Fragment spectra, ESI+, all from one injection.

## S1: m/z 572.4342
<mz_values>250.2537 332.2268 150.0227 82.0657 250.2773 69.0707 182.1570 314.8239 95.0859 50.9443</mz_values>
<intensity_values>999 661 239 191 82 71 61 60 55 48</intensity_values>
<assignment>"C17H32N+" "C17H34NO3S+" "C4H8NO3S+" "C5H8N+" "" "C5H9+" "" "" "C7H11+" ""</assignment>
ID: The ion is C32H62NO5S+. Confidence 0.98. Observed at 9.9 min.
Candidates, with the chance of each: CCCCCC=CCCCCCCCC(=O)NC(CS(=O)(=O)O)C(O)C=CCCCCCCCCCCCC as [M+H]+, p=41%; CC(C)CCCCCCCCCC=CC(O)C(CS(=O)(=O)O)NC(=O)C(O)CCCCCCCCCCC(C)C as [M+H-H2O]+, p=9%; none of these, p=50%

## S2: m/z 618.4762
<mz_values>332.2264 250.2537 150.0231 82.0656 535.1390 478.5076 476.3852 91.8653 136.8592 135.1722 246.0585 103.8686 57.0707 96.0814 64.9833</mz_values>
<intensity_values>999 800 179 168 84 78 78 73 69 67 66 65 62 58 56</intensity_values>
<assignment>"C17H34NO3S+" "C17H32N+" "C4H8NO3S+" "C5H8N+" "" "" "" "" "" "" "" "" "C4H9+" "C6H10N+" ""</assignment>
ID: Ion C34H68NO6S+, likely [M+H]+ of C34H67NO6S; structure open. Likely class: Fatty Acyls. Confidence 0.90. Observed at 11.2 min.
Candidates for C34H67NO6S [M+H]+, with the chance of each: Flavocristamide A, CC(C)CCCCCCCCCC=CC(O)C(CS(=O)(=O)O)NC(=O)CC(O)CCCCCCCCCCCC(C)C, p=53%; CCCCCCCCCCCCC=CC(O)C(CS(=O)(=O)O)NC(=O)C(O)CCCCCCCCCCCCCCC, p=5%; none of these, p=42%

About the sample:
Mass spectrometer: Q Exactive
Run type: blank
Project: Cyanobacteria 2286 metabolomics on Q Exactive
